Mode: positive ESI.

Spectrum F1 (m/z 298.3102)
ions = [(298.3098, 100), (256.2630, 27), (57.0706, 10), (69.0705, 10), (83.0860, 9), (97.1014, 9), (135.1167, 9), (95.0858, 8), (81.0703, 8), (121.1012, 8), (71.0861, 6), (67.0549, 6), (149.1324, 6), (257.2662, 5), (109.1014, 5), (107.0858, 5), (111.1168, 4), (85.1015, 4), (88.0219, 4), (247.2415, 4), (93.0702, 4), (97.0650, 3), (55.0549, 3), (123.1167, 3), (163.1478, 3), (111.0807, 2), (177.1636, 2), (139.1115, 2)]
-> Composition C19H40NO+; not identified further. Elutes at 58.9 min.
Annotated peaks: m/z 55.0549 C4H7+; m/z 57.0706 C4H9+; m/z 67.0549 C5H7+; m/z 69.0705 C5H9+; m/z 71.0861 C5H11+; m/z 81.0703 C6H9+; m/z 83.0860 C6H11+; m/z 85.1015 C6H13+; m/z 93.0702 C7H9+; m/z 95.0858 C7H11+; m/z 97.0650 C6H9O+; m/z 97.1014 C7H13+; m/z 107.0858 C8H11+; m/z 109.1014 C8H13+; m/z 111.0807 C7H11O+; m/z 111.1168 C8H15+; m/z 121.1012 C9H13+; m/z 123.1167 C9H15+; m/z 135.1167 C10H15+; m/z 139.1115 C9H15O+; m/z 149.1324 C11H17+; m/z 163.1478 C12H19+; m/z 256.2630 C16H34NO+ (loss of C3H6); m/z 298.3098 C19H40NO+ (precursor)

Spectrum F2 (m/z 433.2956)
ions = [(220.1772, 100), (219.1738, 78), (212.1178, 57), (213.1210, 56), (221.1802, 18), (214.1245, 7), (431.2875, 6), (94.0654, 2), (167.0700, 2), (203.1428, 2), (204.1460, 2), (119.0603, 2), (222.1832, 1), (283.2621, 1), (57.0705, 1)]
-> Unassigned. Elutes at 58.5 min.

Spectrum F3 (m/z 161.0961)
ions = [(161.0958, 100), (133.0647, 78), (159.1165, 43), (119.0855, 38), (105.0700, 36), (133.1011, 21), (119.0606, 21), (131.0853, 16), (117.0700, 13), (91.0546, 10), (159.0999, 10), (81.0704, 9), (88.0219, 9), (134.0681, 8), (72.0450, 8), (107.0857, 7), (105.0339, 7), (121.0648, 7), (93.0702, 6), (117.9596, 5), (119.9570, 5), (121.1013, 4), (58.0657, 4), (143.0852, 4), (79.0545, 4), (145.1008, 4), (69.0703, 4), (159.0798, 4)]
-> Composition C11H13O+; not identified further. Elutes at 58.7 min.
Annotated peaks: m/z 69.0703 C5H9+ (loss of C6H4O); m/z 79.0545 C6H7+ (loss of C5H6O); m/z 81.0704 C6H9+ (loss of C5H4O); m/z 91.0546 C7H7+ (loss of C4H6O); m/z 93.0702 C7H9+ (loss of C4H4O); m/z 105.0339 C7H5O+ (loss of C4H8); m/z 105.0700 C8H9+ (loss of C3H4O); m/z 107.0857 C8H11+ (loss of C3H2O); m/z 117.0700 C9H9+ (loss of C2H4O); m/z 119.0855 C9H11+ (loss of C2H2O); m/z 121.0648 C8H9O+ (loss of C3H4); m/z 131.0853 C10H11+ (loss of CH2O); m/z 133.0647 C9H9O+ (loss of C2H4); m/z 133.1011 C10H13+ (loss of CO); m/z 143.0852 C11H11+ (loss of H2O); m/z 161.0958 C11H13O+ (precursor)

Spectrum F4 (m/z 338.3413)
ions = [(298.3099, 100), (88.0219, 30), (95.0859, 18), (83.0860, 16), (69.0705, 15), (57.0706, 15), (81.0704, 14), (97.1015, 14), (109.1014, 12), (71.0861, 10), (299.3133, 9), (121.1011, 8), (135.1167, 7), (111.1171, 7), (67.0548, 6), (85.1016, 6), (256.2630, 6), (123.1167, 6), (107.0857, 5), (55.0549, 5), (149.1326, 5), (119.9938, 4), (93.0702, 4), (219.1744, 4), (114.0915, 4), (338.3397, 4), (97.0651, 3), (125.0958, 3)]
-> Composition C22H44NO+; not identified further. Elutes at 59.0 min.
Annotated peaks: m/z 55.0549 C4H7+; m/z 57.0706 C4H9+; m/z 67.0548 C5H7+; m/z 69.0705 C5H9+; m/z 71.0861 C5H11+; m/z 81.0704 C6H9+; m/z 83.0860 C6H11+; m/z 85.1016 C6H13+; m/z 93.0702 C7H9+; m/z 95.0859 C7H11+; m/z 97.1015 C7H13+; m/z 107.0857 C8H11+; m/z 109.1014 C8H13+; m/z 111.1171 C8H15+; m/z 121.1011 C9H13+; m/z 123.1167 C9H15+; m/z 135.1167 C10H15+; m/z 149.1326 C11H17+; m/z 256.2630 C16H34NO+ (loss of C6H10); m/z 298.3099 C19H40NO+ (loss of C3H4); m/z 338.3397 C22H44NO+ (precursor)

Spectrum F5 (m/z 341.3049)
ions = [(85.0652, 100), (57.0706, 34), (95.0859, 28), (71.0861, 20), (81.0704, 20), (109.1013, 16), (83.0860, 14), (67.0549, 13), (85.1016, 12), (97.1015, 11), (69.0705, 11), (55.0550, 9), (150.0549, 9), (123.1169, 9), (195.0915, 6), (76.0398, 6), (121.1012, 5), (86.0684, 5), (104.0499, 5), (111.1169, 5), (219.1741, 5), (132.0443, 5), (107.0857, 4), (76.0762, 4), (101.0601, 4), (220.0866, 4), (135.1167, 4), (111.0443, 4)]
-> Ion C21H41O3+, likely [M+H]+ of C21H40O3; structure open. Class: Fatty Acyls. Elutes at 58.6 min.
Annotated peaks: m/z 55.0550 C4H7+; m/z 57.0706 C4H9+; m/z 67.0549 C5H7+; m/z 69.0705 C5H9+; m/z 71.0861 C5H11+; m/z 81.0704 C6H9+; m/z 83.0860 C6H11+; m/z 85.0652 C5H9O+; m/z 85.1016 C6H13+; m/z 95.0859 C7H11+; m/z 97.1015 C7H13+; m/z 107.0857 C8H11+; m/z 109.1013 C8H13+; m/z 111.1169 C8H15+; m/z 121.1012 C9H13+; m/z 123.1169 C9H15+

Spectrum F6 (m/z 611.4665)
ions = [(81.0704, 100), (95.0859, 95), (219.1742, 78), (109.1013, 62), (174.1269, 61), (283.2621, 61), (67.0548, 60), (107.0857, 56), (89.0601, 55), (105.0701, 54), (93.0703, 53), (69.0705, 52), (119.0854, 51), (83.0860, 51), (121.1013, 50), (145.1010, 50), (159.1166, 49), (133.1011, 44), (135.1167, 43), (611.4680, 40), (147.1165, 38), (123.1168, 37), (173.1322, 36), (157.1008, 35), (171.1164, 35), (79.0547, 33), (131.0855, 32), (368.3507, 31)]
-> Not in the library, but it fragments like DG 36:6 offset by -2.0157 = -H2. So [M+H]+ of C39H62O5. Suggests two fewer hydrogens (one more ring or double bond). The formula is firmer than the structure. Elutes at 58.8 min.
Annotated peaks: m/z 67.0548 C5H7+; m/z 69.0705 C5H9+; m/z 79.0547 C6H7+; m/z 81.0704 C6H9+; m/z 83.0860 C6H11+; m/z 93.0703 C7H9+; m/z 95.0859 C7H11+; m/z 105.0701 C8H9+; m/z 107.0857 C8H11+; m/z 109.1013 C8H13+; m/z 119.0854 C9H11+; m/z 121.1013 C9H13+; m/z 123.1168 C9H15+; m/z 131.0855 C10H11+; m/z 133.1011 C10H13+; m/z 135.1167 C10H15+; m/z 145.1010 C11H13+; m/z 147.1165 C11H15+; m/z 157.1008 C12H13+; m/z 159.1166 C12H15+; m/z 171.1164 C13H15+; m/z 173.1322 C13H17+; m/z 611.4680 C39H63O5+ (precursor)

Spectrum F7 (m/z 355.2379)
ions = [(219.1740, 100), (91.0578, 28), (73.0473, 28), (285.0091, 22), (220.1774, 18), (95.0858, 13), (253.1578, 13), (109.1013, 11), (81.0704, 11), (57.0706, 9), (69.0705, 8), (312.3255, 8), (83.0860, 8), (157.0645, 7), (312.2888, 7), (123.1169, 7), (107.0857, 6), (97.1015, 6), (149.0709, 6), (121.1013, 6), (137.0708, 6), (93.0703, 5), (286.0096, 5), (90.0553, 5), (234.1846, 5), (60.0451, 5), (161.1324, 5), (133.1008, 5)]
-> Ion C22H31N2O2+, likely [M+H]+ of C22H30N2O2; structure open. Class: Benzene and substituted derivatives. Elutes at 58.2 min.
Annotated peaks: m/z 57.0706 C4H9+; m/z 60.0451 C2H6NO+; m/z 69.0705 C5H9+; m/z 81.0704 C6H9+; m/z 83.0860 C6H11+; m/z 90.0553 C3H8NO2+; m/z 93.0703 C7H9+; m/z 95.0858 C7H11+; m/z 97.1015 C7H13+; m/z 107.0857 C8H11+; m/z 109.1013 C8H13+; m/z 121.1013 C9H13+; m/z 123.1169 C9H15+; m/z 133.1008 C10H13+; m/z 137.0708 C7H9N2O+; m/z 149.0709 C8H9N2O+; m/z 157.0645 C11H9O+; m/z 161.1324 C12H17+; m/z 219.1740 C15H23O+; m/z 234.1846 C15H24NO+
Candidates for C22H30N2O2 [M+H]+, with the chance of each: 1-[(3,5-ditert-butyl-4-hydroxyphenyl)methyl]-3-phenylurea, CC(C)(C)c1cc(CNC(=O)Nc2ccccc2)cc(C(C)(C)C)c1O, p=0.24; none of these, p=0.76

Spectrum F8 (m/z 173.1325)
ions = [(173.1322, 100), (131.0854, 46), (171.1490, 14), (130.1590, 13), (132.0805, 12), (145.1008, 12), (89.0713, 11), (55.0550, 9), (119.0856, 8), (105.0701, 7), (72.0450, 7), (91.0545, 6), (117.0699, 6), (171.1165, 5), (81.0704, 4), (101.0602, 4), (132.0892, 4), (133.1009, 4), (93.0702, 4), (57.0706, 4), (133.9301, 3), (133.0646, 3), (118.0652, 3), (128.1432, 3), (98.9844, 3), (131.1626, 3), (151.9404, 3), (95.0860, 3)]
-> Composition C13H17+; not identified further. Elutes at 58.2 min.
Annotated peaks: m/z 55.0550 C4H7+; m/z 57.0706 C4H9+; m/z 81.0704 C6H9+ (loss of C7H8); m/z 91.0545 C7H7+ (loss of C6H10); m/z 93.0702 C7H9+ (loss of C6H8); m/z 95.0860 C7H11+ (loss of C6H6); m/z 105.0701 C8H9+ (loss of C5H8); m/z 117.0699 C9H9+ (loss of C4H8); m/z 119.0856 C9H11+ (loss of C4H6); m/z 131.0854 C10H11+ (loss of C3H6); m/z 133.1009 C10H13+ (loss of C3H4); m/z 145.1008 C11H13+ (loss of C2H4); m/z 173.1322 C13H17+ (precursor)

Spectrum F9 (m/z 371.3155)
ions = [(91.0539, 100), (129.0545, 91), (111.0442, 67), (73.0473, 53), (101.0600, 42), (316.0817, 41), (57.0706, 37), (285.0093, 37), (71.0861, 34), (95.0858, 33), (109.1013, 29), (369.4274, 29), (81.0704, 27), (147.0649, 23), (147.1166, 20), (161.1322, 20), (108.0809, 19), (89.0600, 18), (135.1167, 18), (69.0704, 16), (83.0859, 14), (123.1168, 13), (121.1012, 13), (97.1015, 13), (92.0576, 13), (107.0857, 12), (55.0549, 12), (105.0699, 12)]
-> Ion C22H43O4+, likely [M+H]+ of C22H42O4; structure open. Elutes at 58.6 min.
Annotated peaks: m/z 55.0549 C4H7+; m/z 57.0706 C4H9+; m/z 69.0704 C5H9+; m/z 71.0861 C5H11+; m/z 81.0704 C6H9+; m/z 83.0859 C6H11+; m/z 91.0539 C7H7+; m/z 95.0858 C7H11+; m/z 97.1015 C7H13+; m/z 101.0600 C5H9O2+; m/z 105.0699 C8H9+; m/z 107.0857 C8H11+; m/z 109.1013 C8H13+; m/z 111.0442 C6H7O2+; m/z 121.1012 C9H13+; m/z 123.1168 C9H15+; m/z 129.0545 C6H9O3+; m/z 135.1167 C10H15+; m/z 147.0649 C6H11O4+; m/z 147.1166 C11H15+; m/z 161.1322 C12H17+
Candidates for C22H42O4 [M+H]+, with the chance of each: Di(2-ethylhexyl) adipate, CCCCC(CC)COC(=O)CCCCC(=O)OCC(CC)CCCC, p=0.44; Dioctyl adipate, CCCCCCCCOC(=O)CCCCC(=O)OCCCCCCCC, p=0.05; none of these, p=0.51

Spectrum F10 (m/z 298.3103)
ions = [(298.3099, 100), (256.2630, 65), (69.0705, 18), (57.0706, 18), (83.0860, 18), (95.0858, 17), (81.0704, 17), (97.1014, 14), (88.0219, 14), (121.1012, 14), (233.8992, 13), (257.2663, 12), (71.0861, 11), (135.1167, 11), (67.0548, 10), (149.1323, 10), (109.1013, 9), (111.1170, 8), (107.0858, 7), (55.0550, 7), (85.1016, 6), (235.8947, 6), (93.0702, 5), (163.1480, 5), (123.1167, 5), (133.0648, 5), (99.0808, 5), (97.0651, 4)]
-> Composition C19H40NO+; not identified further. Elutes at 58.2 min.
Annotated peaks: m/z 55.0550 C4H7+; m/z 57.0706 C4H9+; m/z 67.0548 C5H7+; m/z 69.0705 C5H9+; m/z 71.0861 C5H11+; m/z 81.0704 C6H9+; m/z 83.0860 C6H11+; m/z 85.1016 C6H13+; m/z 93.0702 C7H9+; m/z 95.0858 C7H11+; m/z 97.0651 C6H9O+; m/z 97.1014 C7H13+; m/z 99.0808 C6H11O+; m/z 107.0858 C8H11+; m/z 109.1013 C8H13+; m/z 111.1170 C8H15+; m/z 121.1012 C9H13+; m/z 123.1167 C9H15+; m/z 135.1167 C10H15+; m/z 149.1323 C11H17+; m/z 163.1480 C12H19+; m/z 256.2630 C16H34NO+ (loss of C3H6); m/z 298.3099 C19H40NO+ (precursor)

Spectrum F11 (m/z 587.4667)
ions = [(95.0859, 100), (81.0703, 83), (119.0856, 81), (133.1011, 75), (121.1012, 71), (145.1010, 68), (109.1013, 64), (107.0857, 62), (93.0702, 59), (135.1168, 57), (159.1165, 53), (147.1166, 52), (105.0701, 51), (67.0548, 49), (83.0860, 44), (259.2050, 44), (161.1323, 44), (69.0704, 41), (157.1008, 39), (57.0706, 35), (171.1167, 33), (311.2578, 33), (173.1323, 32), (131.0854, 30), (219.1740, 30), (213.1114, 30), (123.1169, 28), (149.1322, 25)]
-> Composition C37H63O5+; not identified further. Class: Glycerolipids. Elutes at 58.3 min.
Annotated peaks: m/z 57.0706 C4H9+; m/z 67.0548 C5H7+; m/z 69.0704 C5H9+; m/z 81.0703 C6H9+; m/z 83.0860 C6H11+; m/z 93.0702 C7H9+; m/z 95.0859 C7H11+; m/z 105.0701 C8H9+; m/z 107.0857 C8H11+; m/z 109.1013 C8H13+; m/z 119.0856 C9H11+; m/z 121.1012 C9H13+; m/z 123.1169 C9H15+; m/z 131.0854 C10H11+; m/z 133.1011 C10H13+; m/z 135.1168 C10H15+; m/z 145.1010 C11H13+; m/z 147.1166 C11H15+; m/z 149.1322 C11H17+; m/z 157.1008 C12H13+; m/z 159.1165 C12H15+; m/z 161.1323 C12H17+; m/z 171.1167 C13H15+; m/z 173.1323 C13H17+; m/z 213.1114 C11H17O4+; m/z 219.1740 C15H23O+; m/z 259.2050 C18H27O+; m/z 311.2578 C19H35O3+

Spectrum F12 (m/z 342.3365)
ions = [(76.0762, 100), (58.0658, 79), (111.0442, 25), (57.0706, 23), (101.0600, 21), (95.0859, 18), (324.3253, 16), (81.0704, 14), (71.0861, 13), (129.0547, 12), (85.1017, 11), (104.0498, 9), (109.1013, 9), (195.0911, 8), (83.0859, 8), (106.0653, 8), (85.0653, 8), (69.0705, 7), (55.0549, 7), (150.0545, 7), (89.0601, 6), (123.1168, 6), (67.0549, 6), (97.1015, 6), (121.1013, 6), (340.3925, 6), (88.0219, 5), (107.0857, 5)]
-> Ion C21H44NO2+, likely [M+H]+ of C21H43NO2; structure open. Class: Fatty Acyls. Elutes at 58.9 min.
Annotated peaks: m/z 55.0549 C4H7+; m/z 57.0706 C4H9+; m/z 58.0658 C3H8N+; m/z 67.0549 C5H7+; m/z 69.0705 C5H9+; m/z 71.0861 C5H11+; m/z 76.0762 C3H10NO+; m/z 81.0704 C6H9+; m/z 83.0859 C6H11+; m/z 85.0653 C5H9O+; m/z 85.1017 C6H13+; m/z 95.0859 C7H11+; m/z 97.1015 C7H13+; m/z 101.0600 C5H9O2+; m/z 107.0857 C8H11+; m/z 109.1013 C8H13+; m/z 121.1013 C9H13+; m/z 123.1168 C9H15+
Candidates for C21H43NO2 [M+H]+, with the chance of each: N-(2-hydroxypropyl)octadecanamide, CCCCCCCCCCCCCCCCCC(=O)NCC(C)O, p=0.31; none of these, p=0.69

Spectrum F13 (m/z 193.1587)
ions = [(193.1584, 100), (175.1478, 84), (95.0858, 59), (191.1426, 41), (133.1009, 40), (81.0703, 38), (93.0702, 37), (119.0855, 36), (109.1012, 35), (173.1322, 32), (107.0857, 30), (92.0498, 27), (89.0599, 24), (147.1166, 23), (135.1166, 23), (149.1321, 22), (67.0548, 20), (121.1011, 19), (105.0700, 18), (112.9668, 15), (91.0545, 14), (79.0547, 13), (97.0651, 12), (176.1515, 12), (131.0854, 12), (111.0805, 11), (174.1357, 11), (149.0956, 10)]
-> Composition C13H21O+; not identified further. Possibly formed in the source. Elutes at 58.2 min.
Annotated peaks: m/z 67.0548 C5H7+; m/z 79.0547 C6H7+; m/z 81.0703 C6H9+; m/z 91.0545 C7H7+; m/z 93.0702 C7H9+; m/z 95.0858 C7H11+ (loss of C6H10O); m/z 97.0651 C6H9O+ (loss of C7H12); m/z 105.0700 C8H9+ (loss of C5H12O); m/z 107.0857 C8H11+ (loss of C5H10O); m/z 109.1012 C8H13+ (loss of C5H8O); m/z 111.0805 C7H11O+ (loss of C6H10); m/z 119.0855 C9H11+ (loss of C4H10O); m/z 121.1011 C9H13+ (loss of C4H8O); m/z 131.0854 C10H11+ (loss of C3H10O); m/z 133.1009 C10H13+ (loss of C3H8O); m/z 135.1166 C10H15+ (loss of C3H6O); m/z 147.1166 C11H15+ (loss of C2H6O); m/z 149.0956 C10H13O+ (loss of C3H8); m/z 149.1321 C11H17+ (loss of C2H4O); m/z 175.1478 C13H19+ (loss of H2O); m/z 193.1584 C13H21O+ (precursor)

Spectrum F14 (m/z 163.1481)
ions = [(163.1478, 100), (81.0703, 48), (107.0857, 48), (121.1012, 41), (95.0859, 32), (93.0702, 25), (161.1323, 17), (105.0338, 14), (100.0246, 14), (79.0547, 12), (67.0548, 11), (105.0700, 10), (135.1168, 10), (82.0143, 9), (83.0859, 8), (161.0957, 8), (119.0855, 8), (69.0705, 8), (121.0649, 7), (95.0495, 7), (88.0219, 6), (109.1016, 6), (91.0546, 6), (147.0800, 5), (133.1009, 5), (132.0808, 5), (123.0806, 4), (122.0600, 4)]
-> Composition C12H19+; not identified further. Elutes at 58.2 min.
Annotated peaks: m/z 67.0548 C5H7+ (loss of C7H12); m/z 69.0705 C5H9+ (loss of C7H10); m/z 79.0547 C6H7+ (loss of C6H12); m/z 81.0703 C6H9+ (loss of C6H10); m/z 83.0859 C6H11+ (loss of C6H8); m/z 91.0546 C7H7+ (loss of C5H12); m/z 93.0702 C7H9+ (loss of C5H10); m/z 95.0859 C7H11+ (loss of C5H8); m/z 105.0700 C8H9+ (loss of C4H10); m/z 107.0857 C8H11+ (loss of C4H8); m/z 109.1016 C8H13+ (loss of C4H6); m/z 119.0855 C9H11+ (loss of C3H8); m/z 121.1012 C9H13+ (loss of C3H6); m/z 133.1009 C10H13+ (loss of C2H6); m/z 135.1168 C10H15+ (loss of C2H4); m/z 163.1478 C12H19+ (precursor)

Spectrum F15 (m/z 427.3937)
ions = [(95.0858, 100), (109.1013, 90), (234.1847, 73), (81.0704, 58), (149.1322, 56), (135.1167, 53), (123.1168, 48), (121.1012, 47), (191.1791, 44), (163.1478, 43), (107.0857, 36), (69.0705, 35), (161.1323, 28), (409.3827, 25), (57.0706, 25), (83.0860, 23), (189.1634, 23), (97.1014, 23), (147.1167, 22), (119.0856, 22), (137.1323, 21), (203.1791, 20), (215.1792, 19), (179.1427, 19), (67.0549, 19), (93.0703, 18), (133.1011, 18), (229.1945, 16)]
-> Ion C30H51O+, likely [M+H]+ of C30H50O; structure open. Class: Prenol lipids. Elutes at 58.3 min.
Annotated peaks: m/z 57.0706 C4H9+; m/z 67.0549 C5H7+; m/z 69.0705 C5H9+; m/z 81.0704 C6H9+; m/z 83.0860 C6H11+; m/z 93.0703 C7H9+; m/z 95.0858 C7H11+; m/z 97.1014 C7H13+; m/z 107.0857 C8H11+; m/z 109.1013 C8H13+; m/z 119.0856 C9H11+; m/z 121.1012 C9H13+; m/z 123.1168 C9H15+; m/z 133.1011 C10H13+; m/z 135.1167 C10H15+; m/z 137.1323 C10H17+; m/z 147.1167 C11H15+; m/z 149.1322 C11H17+; m/z 161.1323 C12H17+; m/z 163.1478 C12H19+; m/z 179.1427 C12H19O+; m/z 189.1634 C14H21+; m/z 191.1791 C14H23+; m/z 203.1791 C15H23+; m/z 215.1792 C16H23+; m/z 229.1945 C17H25+; m/z 409.3827 C30H49+ (loss of H2O)
Candidates for C30H50O [M+H]+, with the chance of each: Friedelin, CC1C(=O)CCC2C1(C)CCC1C2(C)CCC2(C)C3CC(C)(C)CCC3(C)CCC12C, p=0.48; Germanicol, CC1(C)C=C2C3CCC4C5(C)CCC(O)C(C)(C)C5CCC4(C)C3(C)CCC2(C)CC1, p=0.08; CC1C(=O)CCC2C1(C)CCC1(C)C3(C)CCC4(C)CCC(C)(C)CC4C3CCC21C, p=0.05; CC1CC(C)(C)CC2C1CCC1(C)C3CCC4(C)C(C)C(=O)CCC4C3(C)CCC21C, p=0.03; none of these, p=0.36

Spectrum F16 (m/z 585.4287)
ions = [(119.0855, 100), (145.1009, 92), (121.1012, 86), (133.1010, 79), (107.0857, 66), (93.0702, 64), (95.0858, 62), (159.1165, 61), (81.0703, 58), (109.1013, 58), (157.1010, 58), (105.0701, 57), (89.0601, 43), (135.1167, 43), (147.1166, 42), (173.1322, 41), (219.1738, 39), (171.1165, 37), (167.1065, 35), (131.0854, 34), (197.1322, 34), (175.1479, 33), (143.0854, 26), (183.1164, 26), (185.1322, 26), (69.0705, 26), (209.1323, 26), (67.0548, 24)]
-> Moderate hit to Antheraxanthin, CC(C=CC=C(C)C=CC1=C(C)CC(O)CC1(C)C)=CC=CC=C(C)C=CC=C(C)C=CC12OC1(C)CC(O)CC2(C)C; C40H56O3 as [M+H]+. The formula is firmer than the structure. (Prenol lipids). Elutes at 59.0 min.
Annotated peaks: m/z 93.0702 C7H9+; m/z 95.0858 C7H11+; m/z 105.0701 C8H9+; m/z 107.0857 C8H11+; m/z 109.1013 C8H13+; m/z 119.0855 C9H11+; m/z 121.1012 C9H13+; m/z 131.0854 C10H11+; m/z 133.1010 C10H13+; m/z 135.1167 C10H15+; m/z 143.0854 C11H11+; m/z 145.1009 C11H13+; m/z 147.1166 C11H15+; m/z 157.1010 C12H13+; m/z 159.1165 C12H15+; m/z 171.1165 C13H15+; m/z 173.1322 C13H17+; m/z 175.1479 C13H19+; m/z 183.1164 C14H15+; m/z 185.1322 C14H17+; m/z 197.1322 C15H17+; m/z 209.1323 C16H17+

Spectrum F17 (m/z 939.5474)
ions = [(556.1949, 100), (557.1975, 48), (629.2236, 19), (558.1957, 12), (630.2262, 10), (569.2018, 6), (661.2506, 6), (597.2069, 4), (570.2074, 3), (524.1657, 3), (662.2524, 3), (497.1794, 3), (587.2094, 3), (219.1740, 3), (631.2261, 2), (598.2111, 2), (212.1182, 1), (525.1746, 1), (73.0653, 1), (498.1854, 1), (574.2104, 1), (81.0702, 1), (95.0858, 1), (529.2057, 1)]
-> Not annotated. Elutes at 58.9 min.

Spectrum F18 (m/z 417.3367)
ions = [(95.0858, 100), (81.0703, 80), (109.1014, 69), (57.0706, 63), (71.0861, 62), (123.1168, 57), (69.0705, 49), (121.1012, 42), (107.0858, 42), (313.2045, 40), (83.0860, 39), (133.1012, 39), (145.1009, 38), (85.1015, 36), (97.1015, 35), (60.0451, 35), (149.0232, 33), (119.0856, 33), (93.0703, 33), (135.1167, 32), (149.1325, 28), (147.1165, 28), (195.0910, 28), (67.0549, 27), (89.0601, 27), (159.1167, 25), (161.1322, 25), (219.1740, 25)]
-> Composition C27H45O3+; not identified further. Elutes at 58.5 min.
Annotated peaks: m/z 57.0706 C4H9+; m/z 67.0549 C5H7+; m/z 69.0705 C5H9+; m/z 71.0861 C5H11+; m/z 81.0703 C6H9+; m/z 83.0860 C6H11+; m/z 85.1015 C6H13+; m/z 93.0703 C7H9+; m/z 95.0858 C7H11+; m/z 97.1015 C7H13+; m/z 107.0858 C8H11+; m/z 109.1014 C8H13+; m/z 119.0856 C9H11+; m/z 121.1012 C9H13+; m/z 123.1168 C9H15+; m/z 133.1012 C10H13+; m/z 135.1167 C10H15+; m/z 145.1009 C11H13+; m/z 147.1165 C11H15+; m/z 149.0232 C8H5O3+; m/z 149.1325 C11H17+; m/z 159.1167 C12H15+; m/z 161.1322 C12H17+; m/z 219.1740 C15H23O+
Candidates for C27H44O3 [M+H]+, with the chance of each: Calcitriol, C=C1C(=CC=C2CCCC3(C)C2CCC3C(C)CCCC(C)(C)O)CC(O)CC1O, p=0.06; CC(C)CCCC(C)C1CCC2C3COC(=O)C4CC(=O)CCC4(C)C3CCC12C, p=0.05; C=C1CCC(O)C(O)C1=CC=C1CCCC2(C)C1CCC2C(C)CCCC(C)(C)O, p=0.04; none of these, p=0.85

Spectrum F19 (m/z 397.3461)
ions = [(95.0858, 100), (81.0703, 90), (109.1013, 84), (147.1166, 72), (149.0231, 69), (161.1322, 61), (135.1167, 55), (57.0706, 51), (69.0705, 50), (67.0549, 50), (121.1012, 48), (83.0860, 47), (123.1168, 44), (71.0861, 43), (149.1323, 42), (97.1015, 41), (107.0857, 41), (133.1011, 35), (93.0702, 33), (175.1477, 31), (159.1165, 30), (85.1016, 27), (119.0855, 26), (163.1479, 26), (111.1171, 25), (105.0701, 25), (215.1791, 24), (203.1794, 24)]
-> Composition C28H45O+; not identified further. Class: Steroids and steroid derivatives. Elutes at 58.9 min.
Annotated peaks: m/z 57.0706 C4H9+; m/z 67.0549 C5H7+; m/z 69.0705 C5H9+; m/z 71.0861 C5H11+; m/z 81.0703 C6H9+; m/z 83.0860 C6H11+; m/z 85.1016 C6H13+; m/z 93.0702 C7H9+; m/z 95.0858 C7H11+; m/z 97.1015 C7H13+; m/z 105.0701 C8H9+; m/z 107.0857 C8H11+; m/z 109.1013 C8H13+; m/z 111.1171 C8H15+; m/z 119.0855 C9H11+; m/z 121.1012 C9H13+; m/z 123.1168 C9H15+; m/z 133.1011 C10H13+; m/z 135.1167 C10H15+; m/z 147.1166 C11H15+; m/z 149.1323 C11H17+; m/z 159.1165 C12H15+; m/z 161.1322 C12H17+; m/z 163.1479 C12H19+; m/z 175.1477 C13H19+; m/z 203.1794 C15H23+; m/z 215.1791 C16H23+
Candidates for C28H44O [M+H]+, with the chance of each: ergosta-5,7,24(28)-trien-3beta-ol, C=C(CCC(C)C1CCC2C3=CC=C4CC(O)CCC4(C)C3CCC21C)C(C)C, p=0.08; Vitamin D2, C=C1CCC(O)CC1=CC=C1CCCC2(C)C1CCC2C(C)C=CC(C)C(C)C, p=0.05; none of these, p=0.87

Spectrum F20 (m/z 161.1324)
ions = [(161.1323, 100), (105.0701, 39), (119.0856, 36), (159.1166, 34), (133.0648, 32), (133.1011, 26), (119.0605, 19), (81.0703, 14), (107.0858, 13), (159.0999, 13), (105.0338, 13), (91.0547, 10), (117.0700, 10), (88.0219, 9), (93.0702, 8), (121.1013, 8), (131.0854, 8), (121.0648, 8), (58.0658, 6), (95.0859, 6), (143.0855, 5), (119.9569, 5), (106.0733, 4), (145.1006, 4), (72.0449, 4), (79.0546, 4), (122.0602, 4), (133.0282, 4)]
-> Composition C12H17+; not identified further. Possibly formed in the source. Elutes at 58.6 min.
Annotated peaks: m/z 79.0546 C6H7+ (loss of C6H10); m/z 81.0703 C6H9+ (loss of C6H8); m/z 91.0547 C7H7+ (loss of C5H10); m/z 93.0702 C7H9+ (loss of C5H8); m/z 95.0859 C7H11+ (loss of C5H6); m/z 105.0701 C8H9+ (loss of C4H8); m/z 107.0858 C8H11+ (loss of C4H6); m/z 117.0700 C9H9+ (loss of C3H8); m/z 119.0856 C9H11+ (loss of C3H6); m/z 121.1013 C9H13+ (loss of C3H4); m/z 131.0854 C10H11+ (loss of C2H6); m/z 133.1011 C10H13+ (loss of C2H4); m/z 145.1006 C11H13+ (loss of CH4); m/z 161.1323 C12H17+ (precursor)

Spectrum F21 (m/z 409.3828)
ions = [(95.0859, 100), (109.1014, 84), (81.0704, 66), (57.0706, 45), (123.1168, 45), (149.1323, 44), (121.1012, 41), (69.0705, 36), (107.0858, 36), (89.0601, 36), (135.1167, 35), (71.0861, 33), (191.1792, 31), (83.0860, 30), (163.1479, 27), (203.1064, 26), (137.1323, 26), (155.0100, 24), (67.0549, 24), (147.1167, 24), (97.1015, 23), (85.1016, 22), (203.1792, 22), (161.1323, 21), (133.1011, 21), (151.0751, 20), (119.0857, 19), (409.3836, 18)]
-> Composition C30H49+; not identified further. Elutes at 58.4 min.
Annotated peaks: m/z 57.0706 C4H9+; m/z 67.0549 C5H7+; m/z 69.0705 C5H9+; m/z 71.0861 C5H11+; m/z 81.0704 C6H9+; m/z 83.0860 C6H11+; m/z 85.1016 C6H13+; m/z 95.0859 C7H11+; m/z 97.1015 C7H13+; m/z 107.0858 C8H11+; m/z 109.1014 C8H13+; m/z 119.0857 C9H11+; m/z 121.1012 C9H13+; m/z 123.1168 C9H15+; m/z 133.1011 C10H13+; m/z 135.1167 C10H15+; m/z 137.1323 C10H17+; m/z 147.1167 C11H15+; m/z 149.1323 C11H17+; m/z 161.1323 C12H17+; m/z 163.1479 C12H19+; m/z 191.1792 C14H23+; m/z 203.1792 C15H23+; m/z 409.3836 C30H49+ (precursor)

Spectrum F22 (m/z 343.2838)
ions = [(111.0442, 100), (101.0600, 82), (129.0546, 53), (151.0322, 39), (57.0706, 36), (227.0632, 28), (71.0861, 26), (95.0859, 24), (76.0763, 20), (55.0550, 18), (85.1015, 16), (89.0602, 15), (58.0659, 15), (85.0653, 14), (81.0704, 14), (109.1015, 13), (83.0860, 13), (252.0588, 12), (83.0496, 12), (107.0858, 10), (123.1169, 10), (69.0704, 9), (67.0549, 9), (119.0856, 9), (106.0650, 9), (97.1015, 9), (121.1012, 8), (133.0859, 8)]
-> Ion C20H39O4+, likely [M+H]+ of C20H38O4; structure open. Class: Fatty Acyls. Elutes at 58.8 min.
Annotated peaks: m/z 55.0550 C4H7+; m/z 57.0706 C4H9+; m/z 67.0549 C5H7+; m/z 69.0704 C5H9+; m/z 71.0861 C5H11+; m/z 81.0704 C6H9+; m/z 83.0496 C5H7O+; m/z 83.0860 C6H11+; m/z 85.0653 C5H9O+; m/z 85.1015 C6H13+; m/z 95.0859 C7H11+; m/z 97.1015 C7H13+; m/z 101.0600 C5H9O2+; m/z 107.0858 C8H11+; m/z 109.1015 C8H13+; m/z 111.0442 C6H7O2+; m/z 119.0856 C9H11+; m/z 121.1012 C9H13+; m/z 123.1169 C9H15+; m/z 129.0546 C6H9O3+

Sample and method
Organism or sample type: Nelumbo nucifera
Mass spectrometer: Q Exactive
Study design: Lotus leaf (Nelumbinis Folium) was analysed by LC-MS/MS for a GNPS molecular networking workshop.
This injection: method: Q Exactive; material: leaf
Project: Workshop molecular network
Accession: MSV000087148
